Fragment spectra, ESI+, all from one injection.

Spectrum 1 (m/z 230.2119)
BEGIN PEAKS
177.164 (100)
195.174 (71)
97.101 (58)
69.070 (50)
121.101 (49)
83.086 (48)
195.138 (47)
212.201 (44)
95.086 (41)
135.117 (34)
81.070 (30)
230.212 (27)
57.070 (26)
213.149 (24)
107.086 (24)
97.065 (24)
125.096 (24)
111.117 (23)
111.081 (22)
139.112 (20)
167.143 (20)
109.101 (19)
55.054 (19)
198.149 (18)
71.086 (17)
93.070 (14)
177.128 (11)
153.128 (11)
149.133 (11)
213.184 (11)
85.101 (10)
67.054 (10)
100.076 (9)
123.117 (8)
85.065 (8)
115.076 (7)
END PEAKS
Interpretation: Ion formula C13H28NO2+; adduct and structure open. Class: Fatty Acyls. RT = 322 s.
Peak assignments: 55.054 = C4H7+ (C9H21NO2 lost); 57.070 = C4H9+ (C9H19NO2 lost); 67.054 = C5H7+ (C8H21NO2 lost); 69.070 = C5H9+ (C8H19NO2 lost); 71.086 = C5H11+ (C8H17NO2 lost); 81.070 = C6H9+ (C7H19NO2 lost); 83.086 = C6H11+ (C7H17NO2 lost); 85.065 = C5H9O+ (C8H19NO lost); 85.101 = C6H13+ (C7H15NO2 lost); 93.070 = C7H9+ (C6H19NO2 lost); 95.086 = C7H11+ (C6H17NO2 lost); 97.065 = C6H9O+ (C7H19NO lost); 97.101 = C7H13+ (C6H15NO2 lost); 100.076 = C5H10NO+ (C8H18O lost); 107.086 = C8H11+ (C5H17NO2 lost); 109.101 = C8H13+ (C5H15NO2 lost); 111.081 = C7H11O+ (C6H17NO lost); 111.117 = C8H15+ (C5H13NO2 lost); 115.076 = C6H11O2+ (C7H17N lost); 121.101 = C9H13+ (C4H15NO2 lost); 123.117 = C9H15+ (C4H13NO2 lost); 125.096 = C8H13O+ (C5H15NO lost); 135.117 = C10H15+ (C3H13NO2 lost); 149.133 = C11H17+ (C2H11NO2 lost); 153.128 = C10H17O+ (C3H11NO lost); 167.143 = C11H19O+ (C2H9NO lost); 177.164 = C13H21+ (2 H2O + NH3 lost); 195.174 = C13H23O+ (H2O + NH3 lost); 212.201 = C13H26NO+ (H2O lost); 213.184 = C13H25O2+ (NH3 lost); 230.212 = C13H28NO2+ (precursor)

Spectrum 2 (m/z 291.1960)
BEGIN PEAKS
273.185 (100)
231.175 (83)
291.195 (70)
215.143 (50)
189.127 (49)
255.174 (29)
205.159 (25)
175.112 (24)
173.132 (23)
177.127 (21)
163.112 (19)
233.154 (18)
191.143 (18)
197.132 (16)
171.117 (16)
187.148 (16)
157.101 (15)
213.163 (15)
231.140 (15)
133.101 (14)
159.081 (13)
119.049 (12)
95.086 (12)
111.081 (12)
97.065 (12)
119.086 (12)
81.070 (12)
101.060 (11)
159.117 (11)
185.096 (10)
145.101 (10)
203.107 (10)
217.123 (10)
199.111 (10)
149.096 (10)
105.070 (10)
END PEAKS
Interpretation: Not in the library, but it fragments like androstanedione (CC12CCC3C(CCC4CC(=O)CCC43C)C1CCC2=O) offset by +1.9793 = +O -CH2. Ion C18H27O3+, neutral C18H26O3. The scaffold is a hypothesis. RT = 324 s.
Peak assignments: 81.070 = C6H9+; 95.086 = C7H11+ (C11H16O3 lost); 97.065 = C6H9O+ (C12H18O2 lost); 101.060 = C5H9O2+ (C13H18O lost); 105.070 = C8H9+ (C10H18O3 lost); 111.081 = C7H11O+ (C11H16O2 lost); 119.086 = C9H11+ (C9H16O3 lost); 133.101 = C10H13+ (C8H14O3 lost); 145.101 = C11H13+ (C7H14O3 lost); 149.096 = C10H13O+ (C8H14O2 lost); 157.101 = C12H13+ (C6H14O3 lost); 159.081 = C11H11O+ (C7H16O2 lost); 159.117 = C12H15+ (C6H12O3 lost); 163.112 = C11H15O+ (C7H12O2 lost); 171.117 = C13H15+ (C5H12O3 lost); 173.132 = C13H17+ (C5H10O3 lost); 175.112 = C12H15O+ (C6H12O2 lost); 177.127 = C12H17O+ (C6H10O2 lost); 187.148 = C14H19+ (C4H8O3 lost); 189.127 = C13H17O+ (C5H10O2 lost); 191.143 = C13H19O+ (C5H8O2 lost); 197.132 = C15H17+ (C3H10O3 lost); 213.163 = C16H21+ (C2H6O3 lost); 215.143 = C15H19O+ (C3H8O2 lost); 217.123 = C14H17O2+ (C4H10O lost); 231.175 = C16H23O+ (C2H4O2 lost); 233.154 = C15H21O2+ (C3H6O lost); 255.174 = C18H23O+ (2 H2O lost); 273.185 = C18H25O2+ (H2O lost); 291.195 = C18H27O3+ (precursor)

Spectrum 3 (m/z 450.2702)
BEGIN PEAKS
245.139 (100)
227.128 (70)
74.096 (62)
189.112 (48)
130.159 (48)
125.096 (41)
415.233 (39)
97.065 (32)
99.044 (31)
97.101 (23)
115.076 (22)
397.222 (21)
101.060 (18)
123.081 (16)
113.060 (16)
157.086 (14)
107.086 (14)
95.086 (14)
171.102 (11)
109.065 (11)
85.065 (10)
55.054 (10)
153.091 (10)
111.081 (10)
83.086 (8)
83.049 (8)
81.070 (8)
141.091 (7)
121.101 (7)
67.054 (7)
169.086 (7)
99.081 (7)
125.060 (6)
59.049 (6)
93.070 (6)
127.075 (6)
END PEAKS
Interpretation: Ion formula C21H40NO9+; adduct and structure open. Class: Glycerolipids. RT = 326 s.
Peak assignments: 55.054 = C4H7+; 59.049 = C3H7O+; 67.054 = C5H7+; 81.070 = C6H9+; 83.049 = C5H7O+; 83.086 = C6H11+; 85.065 = C5H9O+; 93.070 = C7H9+; 95.086 = C7H11+; 97.065 = C6H9O+; 97.101 = C7H13+; 99.044 = C5H7O2+; 99.081 = C6H11O+; 101.060 = C5H9O2+; 107.086 = C8H11+; 109.065 = C7H9O+; 111.081 = C7H11O+; 113.060 = C6H9O2+; 115.076 = C6H11O2+; 121.101 = C9H13+; 123.081 = C8H11O+; 125.060 = C7H9O2+; 125.096 = C8H13O+; 127.075 = C7H11O2+; 141.091 = C8H13O2+; 153.091 = C9H13O2+; 157.086 = C8H13O3+; 169.086 = C9H13O3+; 171.102 = C9H15O3+; 189.112 = C9H17O4+; 227.128 = C12H19O4+; 245.139 = C12H21O5+; 397.222 = C21H33O7+ (2 H2O + NH3 lost); 415.233 = C21H35O8+ (H2O + NH3 lost)

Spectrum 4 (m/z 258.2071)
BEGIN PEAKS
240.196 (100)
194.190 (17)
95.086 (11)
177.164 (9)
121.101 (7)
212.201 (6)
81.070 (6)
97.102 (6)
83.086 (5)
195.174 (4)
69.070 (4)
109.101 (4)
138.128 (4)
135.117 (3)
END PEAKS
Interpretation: C14H28NO3+; most likely C14H27NO3 as [M+H]+. No structure assigned. Class: Fatty Acyls. RT = 337 s.
Structure candidates for C14H27NO3 [M+H]+, most likely first: 14-amino-14-oxotetradecanoic acid, NC(=O)CCCCCCCCCCCCC(=O)O (in silico) (0.12); 14-amino-7-oxotetradecanoic acid, NCCCCCCCC(=O)CCCCCC(=O)O (0.06); none of these (0.82)
Peak assignments: 69.070 = C5H9+ (C9H19NO3 lost); 81.070 = C6H9+ (C8H19NO3 lost); 83.086 = C6H11+ (C8H17NO3 lost); 95.086 = C7H11+ (C7H17NO3 lost); 97.102 = C7H13+ (C7H15NO3 lost); 121.101 = C9H13+ (C5H15NO3 lost); 177.164 = C13H21+ (CH7NO3 lost); 194.190 = C13H24N+ (CH2O2 + H2O lost); 195.174 = C13H23O+ (CH5NO2 lost); 212.201 = C13H26NO+ (CH2O2 lost); 240.196 = C14H26NO2+ (H2O lost)

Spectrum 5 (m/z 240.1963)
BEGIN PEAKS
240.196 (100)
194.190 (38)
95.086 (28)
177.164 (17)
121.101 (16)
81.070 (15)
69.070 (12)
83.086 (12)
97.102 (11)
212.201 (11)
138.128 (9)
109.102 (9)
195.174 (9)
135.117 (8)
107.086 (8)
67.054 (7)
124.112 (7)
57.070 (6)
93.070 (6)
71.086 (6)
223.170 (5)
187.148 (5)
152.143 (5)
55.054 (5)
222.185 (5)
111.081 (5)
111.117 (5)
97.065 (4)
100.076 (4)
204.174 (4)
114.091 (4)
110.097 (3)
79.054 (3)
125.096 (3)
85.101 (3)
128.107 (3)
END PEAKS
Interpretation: Ion formula C14H26NO2+; adduct and structure open. Co-elutes with scan 4, which gives this ion as a fragment: possibly formed in the source. RT = 338 s.
Peak assignments: 55.054 = C4H7+ (C10H19NO2 lost); 57.070 = C4H9+ (C10H17NO2 lost); 67.054 = C5H7+ (C9H19NO2 lost); 69.070 = C5H9+ (C9H17NO2 lost); 71.086 = C5H11+ (C9H15NO2 lost); 79.054 = C6H7+ (C8H19NO2 lost); 81.070 = C6H9+ (C8H17NO2 lost); 83.086 = C6H11+ (C8H15NO2 lost); 85.101 = C6H13+ (C8H13NO2 lost); 93.070 = C7H9+ (C7H17NO2 lost); 95.086 = C7H11+ (C7H15NO2 lost); 97.065 = C6H9O+ (C8H17NO lost); 97.102 = C7H13+ (C7H13NO2 lost); 100.076 = C5H10NO+ (C9H16O lost); 107.086 = C8H11+ (C6H15NO2 lost); 109.102 = C8H13+ (C6H13NO2 lost); 110.097 = C7H12N+ (C7H14O2 lost); 111.081 = C7H11O+ (C7H15NO lost); 111.117 = C8H15+ (C6H11NO2 lost); 114.091 = C6H12NO+ (C8H14O lost); 121.101 = C9H13+ (C5H13NO2 lost); 124.112 = C8H14N+ (C6H12O2 lost); 125.096 = C8H13O+ (C6H13NO lost); 128.107 = C7H14NO+ (C7H12O lost); 135.117 = C10H15+ (C4H11NO2 lost); 138.128 = C9H16N+ (C5H10O2 lost); 152.143 = C10H18N+ (C4H8O2 lost); 177.164 = C13H21+ (CH5NO2 lost); 187.148 = C14H19+ (2 H2O + NH3 lost); 194.190 = C13H24N+ (CH2O2 lost); 195.174 = C13H23O+ (CH3NO lost); 204.174 = C14H22N+ (2 H2O lost); 212.201 = C13H26NO+ (CO lost); 222.185 = C14H24NO+ (H2O lost); 223.170 = C14H23O2+ (NH3 lost); 240.196 = C14H26NO2+ (precursor)

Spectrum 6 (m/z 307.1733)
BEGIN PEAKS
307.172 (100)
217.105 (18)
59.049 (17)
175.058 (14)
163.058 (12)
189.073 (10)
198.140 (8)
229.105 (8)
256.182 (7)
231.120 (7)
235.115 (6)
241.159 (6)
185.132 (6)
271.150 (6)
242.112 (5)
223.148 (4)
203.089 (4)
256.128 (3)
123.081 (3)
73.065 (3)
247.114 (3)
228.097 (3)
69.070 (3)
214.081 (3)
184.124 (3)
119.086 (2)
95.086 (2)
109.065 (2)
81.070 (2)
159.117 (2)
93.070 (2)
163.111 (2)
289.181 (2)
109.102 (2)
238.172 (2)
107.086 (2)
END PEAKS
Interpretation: Formula only (level 4): ion C18H27O2S+; adduct uncertain. RT = 343 s.
Peak assignments: 59.049 = C3H7O+; 69.070 = C5H9+; 73.065 = C4H9O+; 81.070 = C6H9+; 93.070 = C7H9+; 95.086 = C7H11+; 107.086 = C8H11+; 109.065 = C7H9O+ (C11H18OS lost); 109.102 = C8H13+ (C10H14O2S lost); 119.086 = C9H11+ (C9H16O2S lost); 123.081 = C8H11O+ (C10H16OS lost); 159.117 = C12H15+ (C6H12O2S lost); 163.058 = C10H11S+ (C8H16O2 lost); 163.111 = C11H15O+ (C7H12OS lost); 175.058 = C11H11S+ (C7H16O2 lost); 184.124 = C14H16+•; 185.132 = C14H17+ (C4H10O2S lost); 189.073 = C12H13S+ (C6H14O2 lost); 198.140 = C15H18+•; 203.089 = C13H15S+ (C5H12O2 lost); 217.105 = C14H17S+ (C4H10O2 lost); 223.148 = C17H19+ (CH8O2S lost); 228.097 = C15H16S+•; 229.105 = C15H17S+ (C3H10O2 lost); 231.120 = C15H19S+ (C3H8O2 lost); 235.115 = C14H19OS+ (C4H8O lost); 238.172 = C18H22+•; 241.159 = C17H21O+ (CH6OS lost); 242.112 = C16H18S+•; 247.114 = C15H19OS+ (C3H8O lost); 256.128 = C17H20S+•; 256.182 = C18H24O+•; 307.172 = C18H27O2S+ (precursor)

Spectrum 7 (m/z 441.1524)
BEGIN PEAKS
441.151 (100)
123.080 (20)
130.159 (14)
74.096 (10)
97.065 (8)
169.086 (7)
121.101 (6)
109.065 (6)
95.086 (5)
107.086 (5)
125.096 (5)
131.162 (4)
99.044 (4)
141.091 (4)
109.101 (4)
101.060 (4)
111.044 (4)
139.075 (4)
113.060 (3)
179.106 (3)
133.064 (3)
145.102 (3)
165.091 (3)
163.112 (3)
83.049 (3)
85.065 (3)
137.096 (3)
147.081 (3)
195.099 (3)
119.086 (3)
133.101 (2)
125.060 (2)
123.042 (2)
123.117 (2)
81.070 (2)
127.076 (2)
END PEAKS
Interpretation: C22H26NaO8+; most likely C22H26O8 as [M+Na]+. No structure assigned. Another ion of the same compound would help confirm this. RT = 344 s.
Peak assignments: 81.070 = C6H9+; 83.049 = C5H7O+; 85.065 = C5H9O+; 95.086 = C7H11+; 97.065 = C6H9O+; 99.044 = C5H7O2+; 101.060 = C5H9O2+; 107.086 = C8H11+; 109.065 = C7H9O+; 109.101 = C8H13+; 111.044 = C6H7O2+; 113.060 = C6H9O2+; 119.086 = C9H11+; 121.101 = C9H13+; 123.042 = C5H8NaO2+; 123.080 = C8H11O+; 123.117 = C9H15+; 125.060 = C7H9O2+; 125.096 = C8H13O+; 127.076 = C7H11O2+; 133.064 = C9H9O+; 133.101 = C10H13+; 137.096 = C9H13O+; 139.075 = C8H11O2+; 141.091 = C8H13O2+; 145.102 = C11H13+; 147.081 = C10H11O+; 163.112 = C11H15O+; 165.091 = C10H13O2+; 169.086 = C9H13O3+; 179.106 = C11H15O2+; 195.099 = C9H16NaO3+; 441.151 = C22H26NaO8+ (precursor)

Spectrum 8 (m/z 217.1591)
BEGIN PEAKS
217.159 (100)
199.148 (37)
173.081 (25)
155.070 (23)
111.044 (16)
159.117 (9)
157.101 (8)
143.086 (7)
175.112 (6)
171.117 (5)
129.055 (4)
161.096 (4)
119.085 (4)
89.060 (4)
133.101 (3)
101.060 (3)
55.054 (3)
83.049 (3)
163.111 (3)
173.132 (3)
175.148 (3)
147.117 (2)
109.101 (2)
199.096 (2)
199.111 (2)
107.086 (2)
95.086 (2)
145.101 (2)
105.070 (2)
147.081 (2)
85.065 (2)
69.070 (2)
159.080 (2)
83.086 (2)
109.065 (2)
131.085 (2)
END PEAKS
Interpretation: Ion formula C15H21O+; adduct and structure open. RT = 351 s.
Peak assignments: 55.054 = C4H7+ (C11H14O lost); 69.070 = C5H9+ (C10H12O lost); 83.049 = C5H7O+ (C10H14 lost); 83.086 = C6H11+ (C9H10O lost); 85.065 = C5H9O+ (C10H12 lost); 95.086 = C7H11+ (C8H10O lost); 105.070 = C8H9+ (C7H12O lost); 107.086 = C8H11+ (C7H10O lost); 109.065 = C7H9O+ (C8H12 lost); 109.101 = C8H13+ (C7H8O lost); 119.085 = C9H11+ (C6H10O lost); 131.085 = C10H11+ (C5H10O lost); 133.101 = C10H13+ (C5H8O lost); 143.086 = C11H11+ (C4H10O lost); 145.101 = C11H13+ (C4H8O lost); 147.081 = C10H11O+ (C5H10 lost); 147.117 = C11H15+ (C4H6O lost); 157.101 = C12H13+ (C3H8O lost); 159.080 = C11H11O+ (C4H10 lost); 159.117 = C12H15+ (C3H6O lost); 161.096 = C11H13O+ (C4H8 lost); 163.111 = C11H15O+ (C4H6 lost); 171.117 = C13H15+ (C2H6O lost); 173.132 = C13H17+ (C2H4O lost); 175.112 = C12H15O+ (C3H6 lost); 175.148 = C13H19+ (C2H2O lost); 199.148 = C15H19+ (H2O lost); 217.159 = C15H21O+ (precursor)

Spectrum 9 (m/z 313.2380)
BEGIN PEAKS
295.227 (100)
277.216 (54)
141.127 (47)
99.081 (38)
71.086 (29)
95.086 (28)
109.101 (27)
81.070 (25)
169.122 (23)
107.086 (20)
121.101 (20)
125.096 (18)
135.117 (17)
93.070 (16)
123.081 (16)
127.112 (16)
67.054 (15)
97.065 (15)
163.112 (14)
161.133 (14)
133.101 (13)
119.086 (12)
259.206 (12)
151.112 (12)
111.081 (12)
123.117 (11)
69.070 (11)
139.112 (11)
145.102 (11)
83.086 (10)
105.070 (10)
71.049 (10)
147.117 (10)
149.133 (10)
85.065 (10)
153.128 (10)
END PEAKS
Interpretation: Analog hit: FA 18:2;O3 | [M+H-H2O]+ | delta +2.0157 | +H2. That gives C18H33O4+. Treat the relationship as a lead only. RT = 355 s.
Peak assignments: 67.054 = C5H7+; 69.070 = C5H9+; 71.086 = C5H11+; 81.070 = C6H9+; 83.086 = C6H11+; 85.065 = C5H9O+; 93.070 = C7H9+; 95.086 = C7H11+; 97.065 = C6H9O+; 99.081 = C6H11O+; 105.070 = C8H9+; 107.086 = C8H11+; 109.101 = C8H13+; 111.081 = C7H11O+; 119.086 = C9H11+ (C9H22O4 lost); 121.101 = C9H13+ (C9H20O4 lost); 123.081 = C8H11O+ (C10H22O3 lost); 123.117 = C9H15+ (C9H18O4 lost); 125.096 = C8H13O+ (C10H20O3 lost); 127.112 = C8H15O+ (C10H18O3 lost); 133.101 = C10H13+ (C8H20O4 lost); 135.117 = C10H15+ (C8H18O4 lost); 139.112 = C9H15O+ (C9H18O3 lost); 145.102 = C11H13+ (C7H20O4 lost); 147.117 = C11H15+ (C7H18O4 lost); 149.133 = C11H17+ (C7H16O4 lost); 151.112 = C10H15O+ (C8H18O3 lost); 153.128 = C10H17O+ (C8H16O3 lost); 161.133 = C12H17+ (C6H16O4 lost); 163.112 = C11H15O+ (C7H18O3 lost); 259.206 = C18H27O+ (3 H2O lost); 277.216 = C18H29O2+ (2 H2O lost); 295.227 = C18H31O3+ (H2O lost)

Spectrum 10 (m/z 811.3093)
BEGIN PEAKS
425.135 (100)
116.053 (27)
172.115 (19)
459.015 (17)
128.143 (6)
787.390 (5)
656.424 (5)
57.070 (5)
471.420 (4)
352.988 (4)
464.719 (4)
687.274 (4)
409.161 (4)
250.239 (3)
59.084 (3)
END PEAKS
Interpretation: Unassigned. RT = 376 s

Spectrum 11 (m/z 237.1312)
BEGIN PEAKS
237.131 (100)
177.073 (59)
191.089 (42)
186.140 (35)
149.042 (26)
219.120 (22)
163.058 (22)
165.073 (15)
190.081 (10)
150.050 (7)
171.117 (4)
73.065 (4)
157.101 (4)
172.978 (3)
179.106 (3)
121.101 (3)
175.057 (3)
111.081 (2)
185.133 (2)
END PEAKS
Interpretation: Ion formula C14H21OS+; adduct and structure open. RT = 378 s.
Peak assignments: 73.065 = C4H9O+ (C10H12S lost); 111.081 = C7H11O+ (C7H10S lost); 121.101 = C9H13+ (C5H8OS lost); 149.042 = C9H9S+ (C5H12O lost); 150.050 = C9H10S+•; 157.101 = C12H13+ (C2H8OS lost); 163.058 = C10H11S+ (C4H10O lost); 165.073 = C10H13S+ (C4H8O lost); 171.117 = C13H15+ (CH6OS lost); 175.057 = C11H11S+ (C3H10O lost); 177.073 = C11H13S+ (C3H8O lost); 186.140 = C14H18+•; 190.081 = C12H14S+•; 191.089 = C12H15S+ (C2H6O lost); 219.120 = C14H19S+ (H2O lost); 237.131 = C14H21OS+ (precursor)

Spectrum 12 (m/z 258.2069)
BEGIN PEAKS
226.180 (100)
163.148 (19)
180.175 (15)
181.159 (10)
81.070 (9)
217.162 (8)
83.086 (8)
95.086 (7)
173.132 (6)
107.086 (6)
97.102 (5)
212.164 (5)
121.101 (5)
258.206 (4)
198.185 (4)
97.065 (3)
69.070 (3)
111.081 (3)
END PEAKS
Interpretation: Ion formula C14H28NO3+; adduct and structure open. Class: Fatty Acyls. RT = 379 s.
Peak assignments: 81.070 = C6H9+ (C8H19NO3 lost); 83.086 = C6H11+ (C8H17NO3 lost); 95.086 = C7H11+ (C7H17NO3 lost); 97.102 = C7H13+ (C7H15NO3 lost); 107.086 = C8H11+ (C6H17NO3 lost); 121.101 = C9H13+ (C5H15NO3 lost); 163.148 = C12H19+ (C2H9NO3 lost); 173.132 = C13H17+ (CH11NO3 lost); 180.175 = C12H22N+ (C2H6O3 lost); 181.159 = C12H21O+ (C2H7NO2 lost); 198.185 = C12H24NO+ (C2H4O2 lost); 212.164 = C12H22NO2+ (C2H6O lost); 226.180 = C13H24NO2+ (CH4O lost); 258.206 = C14H28NO3+ (precursor)

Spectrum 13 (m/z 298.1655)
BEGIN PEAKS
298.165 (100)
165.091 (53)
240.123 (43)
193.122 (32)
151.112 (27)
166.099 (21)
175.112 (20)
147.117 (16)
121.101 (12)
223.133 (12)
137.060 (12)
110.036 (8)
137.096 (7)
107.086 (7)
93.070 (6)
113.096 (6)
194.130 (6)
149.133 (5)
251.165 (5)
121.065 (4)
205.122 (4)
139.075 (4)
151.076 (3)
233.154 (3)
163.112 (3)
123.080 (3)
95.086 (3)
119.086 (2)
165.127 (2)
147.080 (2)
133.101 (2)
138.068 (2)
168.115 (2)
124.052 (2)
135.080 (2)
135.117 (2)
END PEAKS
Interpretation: Ion formula C15H24NO5+; adduct and structure open. RT = 380 s.
Peak assignments: 93.070 = C7H9+; 95.086 = C7H11+; 107.086 = C8H11+ (C7H13NO5 lost); 110.036 = C6H6O2+•; 113.096 = C7H13O+ (C8H11NO4 lost); 119.086 = C9H11+ (C6H13NO5 lost); 121.065 = C8H9O+ (C7H15NO4 lost); 121.101 = C9H13+ (C6H11NO5 lost); 123.080 = C8H11O+ (C7H13NO4 lost); 137.060 = C8H9O2+ (C7H15NO3 lost); 137.096 = C9H13O+ (C6H11NO4 lost); 139.075 = C8H11O2+ (C7H13NO3 lost); 147.117 = C11H15+ (C4H9NO5 lost); 149.133 = C11H17+ (C4H7NO5 lost); 151.076 = C9H11O2+ (C6H13NO3 lost); 151.112 = C10H15O+ (C5H9NO4 lost); 163.112 = C11H15O+ (C4H9NO4 lost); 165.091 = C10H13O2+ (C5H11NO3 lost); 165.127 = C11H17O+ (C4H7NO4 lost); 166.099 = C10H14O2+•; 175.112 = C12H15O+ (C3H9NO4 lost); 193.122 = C12H17O2+ (C3H7NO3 lost); 194.130 = C12H18O2+•; 205.122 = C13H17O2+ (C2H7NO3 lost); 223.133 = C13H19O3+ (C2H5NO2 lost); 240.123 = C12H18NO4+ (C3H6O lost); 298.165 = C15H24NO5+ (precursor)

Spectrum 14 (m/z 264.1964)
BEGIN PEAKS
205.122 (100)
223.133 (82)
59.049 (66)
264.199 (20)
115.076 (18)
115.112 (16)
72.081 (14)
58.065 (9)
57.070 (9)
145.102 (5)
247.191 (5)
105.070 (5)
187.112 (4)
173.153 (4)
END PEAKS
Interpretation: Ion formula C16H26NO2+; adduct and structure open. RT = 380 s.
Peak assignments: 57.070 = C4H9+; 58.065 = C3H8N+; 59.049 = C3H7O+; 72.081 = C4H10N+ (C12H16O2 lost); 105.070 = C8H9+ (C8H17NO2 lost); 115.076 = C6H11O2+ (C10H15N lost); 115.112 = C7H15O+ (C9H11NO lost); 145.102 = C11H13+ (C5H13NO2 lost); 205.122 = C13H17O2+ (C3H9N lost); 264.199 = C16H26NO2+ (precursor)

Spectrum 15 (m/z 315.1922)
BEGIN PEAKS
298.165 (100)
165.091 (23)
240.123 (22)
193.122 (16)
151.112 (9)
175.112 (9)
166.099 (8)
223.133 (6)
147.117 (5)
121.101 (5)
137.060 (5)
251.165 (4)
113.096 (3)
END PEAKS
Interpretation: C15H27N2O5+; most likely C15H23NO5 as [M+NH4]+. No structure assigned. RT = 381 s.
Peak assignments: 121.101 = C9H13+ (C6H14N2O5 lost); 137.060 = C8H9O2+ (C7H18N2O3 lost); 147.117 = C11H15+ (C4H12N2O5 lost); 151.112 = C10H15O+ (C5H12N2O4 lost); 165.091 = C10H13O2+ (C5H14N2O3 lost); 175.112 = C12H15O+ (C3H12N2O4 lost); 193.122 = C12H17O2+ (C3H10N2O3 lost); 223.133 = C13H19O3+ (C2H8N2O2 lost); 240.123 = C12H18NO4+ (C3H9NO lost); 298.165 = C15H24NO5+ (NH3 lost)

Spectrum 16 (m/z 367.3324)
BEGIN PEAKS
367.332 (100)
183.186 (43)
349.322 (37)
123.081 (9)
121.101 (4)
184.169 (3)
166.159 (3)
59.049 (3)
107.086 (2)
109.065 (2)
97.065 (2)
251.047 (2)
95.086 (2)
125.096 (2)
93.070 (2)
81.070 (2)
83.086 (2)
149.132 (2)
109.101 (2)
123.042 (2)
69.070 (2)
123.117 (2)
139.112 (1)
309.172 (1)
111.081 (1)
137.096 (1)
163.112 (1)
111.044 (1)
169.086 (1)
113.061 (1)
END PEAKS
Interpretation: Ion formula C22H43N2O2+; adduct and structure open. RT = 396 s.
Peak assignments: 59.049 = C3H7O+; 81.070 = C6H9+; 83.086 = C6H11+; 93.070 = C7H9+; 95.086 = C7H11+; 97.065 = C6H9O+; 107.086 = C8H11+; 109.065 = C7H9O+; 121.101 = C9H13+; 123.081 = C8H11O+; 125.096 = C8H13O+; 149.132 = C11H17+; 166.159 = C11H20N+; 183.186 = C11H23N2+ (C11H20O2 lost); 184.169 = C11H22NO+ (C11H21NO lost); 349.322 = C22H41N2O+ (H2O lost); 367.332 = C22H43N2O2+ (precursor)

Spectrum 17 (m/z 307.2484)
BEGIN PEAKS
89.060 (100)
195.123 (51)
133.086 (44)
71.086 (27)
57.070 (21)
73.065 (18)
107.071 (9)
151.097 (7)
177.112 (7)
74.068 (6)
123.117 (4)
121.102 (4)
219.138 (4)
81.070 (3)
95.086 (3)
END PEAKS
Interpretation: C16H35O5+; most likely C16H34O5 as [M+H]+. No structure assigned. RT = 413 s.
Structure candidates for C16H34O5 [M+H]+, most likely first: CCCCCCCCOCCOCCOCCOCCO (0.42); none of these (0.58)
Peak assignments: 57.070 = C4H9+; 71.086 = C5H11+; 73.065 = C4H9O+; 89.060 = C4H9O2+; 107.071 = C4H11O3+; 121.102 = C9H13+ (C7H22O5 lost); 123.117 = C9H15+ (C7H20O5 lost); 133.086 = C6H13O3+ (C10H22O2 lost); 151.097 = C6H15O4+ (C10H20O lost); 177.112 = C8H17O4+ (C8H18O lost); 195.123 = C8H19O5+ (C8H16 lost)

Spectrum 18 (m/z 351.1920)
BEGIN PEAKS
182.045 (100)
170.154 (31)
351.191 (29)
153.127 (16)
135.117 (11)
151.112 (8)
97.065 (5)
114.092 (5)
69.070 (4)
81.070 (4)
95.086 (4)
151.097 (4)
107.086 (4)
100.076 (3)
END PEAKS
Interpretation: C18H27N2O5+; most likely C18H26N2O5 as [M+H]+. No structure assigned. RT = 437 s.
Structure candidates for C18H26N2O5 [M+H]+, most likely first: COc1cc(CNC(=O)CCCCC=CC(C)C)cc([N+](=O)[O-])c1O (in silico) (0.10); none of these (0.90)
Peak assignments: 69.070 = C5H9+; 97.065 = C6H9O+; 114.092 = C6H12NO+; 135.117 = C10H15+; 151.112 = C10H15O+; 153.127 = C10H17O+ (C8H10N2O4 lost); 170.154 = C10H20NO+ (C8H7NO4 lost); 182.045 = C8H8NO4+ (C10H19NO lost); 351.191 = C18H27N2O5+ (precursor)

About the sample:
Source given for the study: Cyanobacteria
Acquired on: Q Exactive
Preparation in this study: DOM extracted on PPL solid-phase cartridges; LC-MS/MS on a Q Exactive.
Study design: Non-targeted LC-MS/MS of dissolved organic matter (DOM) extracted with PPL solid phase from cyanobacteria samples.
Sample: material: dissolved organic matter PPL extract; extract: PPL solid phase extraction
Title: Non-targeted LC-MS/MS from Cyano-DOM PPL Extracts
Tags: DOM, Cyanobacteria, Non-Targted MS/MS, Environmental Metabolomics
